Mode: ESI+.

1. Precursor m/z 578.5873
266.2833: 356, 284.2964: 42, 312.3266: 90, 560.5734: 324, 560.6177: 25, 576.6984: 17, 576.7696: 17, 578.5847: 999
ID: Ion formula C38H76NO2+; adduct and structure open. Observed at 8.1 min.
Peaks:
  266.2833 = C18H36N+
  284.2964 = C18H38NO+
  312.3266 = C20H42NO+
  578.5847 = precursor
Structure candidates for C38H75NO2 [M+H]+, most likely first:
  N-[(E,2S,3R)-3-hydroxyoctadec-4-en-2-yl]icosanamide, CCCCCCCCCCCCCC=CC(O)C(C)NC(=O)CCCCCCCCCCCCCCCCCCC 30%
  N-[(E,2R)-1-hydroxyoctadec-4-en-2-yl]icosanamide, CCCCCCCCCCCCCC=CCC(CO)NC(=O)CCCCCCCCCCCCCCCCCCC 5%
  other 65%

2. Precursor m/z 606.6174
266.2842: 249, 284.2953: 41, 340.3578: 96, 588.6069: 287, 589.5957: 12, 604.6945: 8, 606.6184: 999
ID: Ion formula C40H80NO2+; adduct and structure open. Class: Sphingolipids. Observed at 8.6 min.
Peaks:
  266.2842 = C18H36N+
  284.2953 = C18H38NO+
  340.3578 = C22H46NO+
  588.6069 = C40H78NO+ (H2O lost)
  589.5957 = C40H77O2+ (NH3 lost)
  606.6184 = precursor

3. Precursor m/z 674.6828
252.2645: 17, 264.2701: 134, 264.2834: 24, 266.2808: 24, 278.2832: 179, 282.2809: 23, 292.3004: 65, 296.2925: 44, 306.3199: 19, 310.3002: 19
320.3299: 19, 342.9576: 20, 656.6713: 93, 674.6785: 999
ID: [M+H-H2O]+ of Cer 45:1;O2, C45H89NO3 (rule-based lipid annotation). Observed at 9.4 min.
Peaks:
  264.2701 = C18H34N+
  278.2832 = C19H36N+
  282.2809 = C18H36NO+
  292.3004 = C20H38N+
  320.3299 = C22H42N+
  656.6713 = C45H86NO+ (H2O lost)
  674.6785 = precursor

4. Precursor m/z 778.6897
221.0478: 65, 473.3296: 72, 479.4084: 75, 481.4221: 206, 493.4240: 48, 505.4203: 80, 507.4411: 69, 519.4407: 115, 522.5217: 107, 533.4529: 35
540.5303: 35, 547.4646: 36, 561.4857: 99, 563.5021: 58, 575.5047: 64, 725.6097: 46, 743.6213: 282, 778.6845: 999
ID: Formula only (level 4): ion C48H92NO6+; adduct uncertain. Observed at 9.7 min.
Peaks:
  479.4084 = C30H55O4+
  493.4240 = C31H57O4+
  507.4411 = C32H59O4+
  519.4407 = C33H59O4+
  561.4857 = C36H65O4+
  563.5021 = C36H67O4+
  575.5047 = C37H67O4+
  778.6845 = precursor

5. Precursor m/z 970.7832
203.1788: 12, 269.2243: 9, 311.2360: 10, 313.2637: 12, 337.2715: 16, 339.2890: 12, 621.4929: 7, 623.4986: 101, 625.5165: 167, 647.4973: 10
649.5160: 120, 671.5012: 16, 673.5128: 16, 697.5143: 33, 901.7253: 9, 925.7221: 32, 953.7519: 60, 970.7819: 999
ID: Ion formula C63H104NO6+; adduct and structure open. Class: Glycerolipids. Observed at 10.0 min.
Peaks:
  203.1788 = C15H23+
  311.2360 = C22H31O+
  339.2890 = C21H39O3+
  625.5165 = C41H69O4+
  649.5160 = C43H69O4+
  671.5012 = C45H67O4+
  901.7253 = C59H97O6+ (C4H7N lost)
  970.7819 = precursor

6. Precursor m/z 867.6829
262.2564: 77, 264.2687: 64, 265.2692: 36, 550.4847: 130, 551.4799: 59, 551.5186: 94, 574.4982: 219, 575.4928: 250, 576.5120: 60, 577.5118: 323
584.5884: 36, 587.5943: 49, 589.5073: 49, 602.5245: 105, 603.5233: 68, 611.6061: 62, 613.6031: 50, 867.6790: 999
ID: Ion formula probably C53H96KO6+. Observed at 10.2 min.
Peaks:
  551.5186 = C39H67O+
  574.4982 = C37H66O4+•
  575.4928 = C39H68K+
  576.5120 = C37H68O4+•
  577.5118 = C39H70K+
  584.5884 = C41H76O+•
  602.5245 = C39H70O4+•
  613.6031 = C41H82K+
  867.6790 = precursor

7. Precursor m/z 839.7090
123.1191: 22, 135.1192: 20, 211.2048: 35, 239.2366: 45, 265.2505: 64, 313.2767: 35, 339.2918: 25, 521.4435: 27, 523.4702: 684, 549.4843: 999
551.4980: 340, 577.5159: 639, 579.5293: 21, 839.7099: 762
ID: Ion formula probably C52H96NaO6+. Observed at 10.3 min.
Peaks:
  239.2366 = C16H31O+
  265.2505 = C16H34NaO+
  549.4843 = C33H66NaO4+
  577.5159 = C35H70NaO4+
  839.7099 = precursor

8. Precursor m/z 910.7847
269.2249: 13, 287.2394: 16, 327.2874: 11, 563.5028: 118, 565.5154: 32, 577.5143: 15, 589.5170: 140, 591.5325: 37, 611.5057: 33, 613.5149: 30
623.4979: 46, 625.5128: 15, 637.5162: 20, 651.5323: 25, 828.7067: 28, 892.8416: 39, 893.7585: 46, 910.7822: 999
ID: Ion formula C58H104NO6+; adduct and structure open. Class: Glycerolipids. Observed at 10.3 min.
Peaks:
  563.5028 = C36H67O4+
  589.5170 = C38H69O4+
  591.5325 = C38H71O4+
  611.5057 = C40H67O4+
  637.5162 = C42H69O4+
  651.5323 = C43H71O4+
  828.7067 = C52H94NO6+ (C6H10 lost)
  893.7585 = C58H101O6+ (NH3 lost)
  910.7822 = precursor

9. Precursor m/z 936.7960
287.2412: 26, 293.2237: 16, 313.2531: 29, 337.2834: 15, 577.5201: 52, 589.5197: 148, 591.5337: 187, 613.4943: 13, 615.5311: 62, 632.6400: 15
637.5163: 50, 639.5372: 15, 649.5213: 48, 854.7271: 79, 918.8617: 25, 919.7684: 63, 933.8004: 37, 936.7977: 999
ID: Ion formula C60H106NO6+; adduct and structure open. Class: Glycerolipids. Observed at 10.4 min.
Peaks:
  313.2531 = C22H33O+
  577.5201 = C37H69O4+
  589.5197 = C38H69O4+
  591.5337 = C38H71O4+
  637.5163 = C42H69O4+
  639.5372 = C42H71O4+
  649.5213 = C43H69O4+
  854.7271 = C54H96NO6+ (C6H10 lost)
  936.7977 = precursor

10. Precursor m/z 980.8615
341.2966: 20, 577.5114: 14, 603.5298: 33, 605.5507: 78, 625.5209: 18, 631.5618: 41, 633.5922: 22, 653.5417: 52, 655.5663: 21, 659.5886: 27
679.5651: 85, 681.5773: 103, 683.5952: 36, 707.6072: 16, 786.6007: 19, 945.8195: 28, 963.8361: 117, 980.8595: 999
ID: Ion formula C63H114NO6+; adduct and structure open. Class: Glycerolipids. Observed at 10.8 min.
Peaks:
  605.5507 = C39H73O4+
  625.5209 = C41H69O4+
  653.5417 = C42H71NO4+•
  655.5663 = C43H75O4+
  659.5886 = C42H77NO4+•
  679.5651 = C45H75O4+
  683.5952 = C45H79O4+
  707.6072 = C43H81NO6+•
  963.8361 = C63H111O6+ (NH3 lost)
  980.8595 = precursor

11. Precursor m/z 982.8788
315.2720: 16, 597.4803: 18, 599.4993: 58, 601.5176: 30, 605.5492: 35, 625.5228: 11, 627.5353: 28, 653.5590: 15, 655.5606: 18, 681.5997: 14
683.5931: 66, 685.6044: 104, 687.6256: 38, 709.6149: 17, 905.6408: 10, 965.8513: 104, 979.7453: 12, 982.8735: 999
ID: Level 4: C63H116NO6+. Observed at 10.9 min.
Peaks:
  601.5176 = C39H69O4+
  605.5492 = C39H73O4+
  625.5228 = C41H69O4+
  627.5353 = C41H71O4+
  681.5997 = C42H81O6+
  685.6044 = C44H79NO4+•
  687.6256 = C45H83O4+
  709.6149 = C47H81O4+
  965.8513 = C63H113O6+ (NH3 lost)
  982.8735 = precursor

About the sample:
Organism listed for the study: Homo sapiens/Rattus norvegicus
Method: QTOF positive mode
Dataset: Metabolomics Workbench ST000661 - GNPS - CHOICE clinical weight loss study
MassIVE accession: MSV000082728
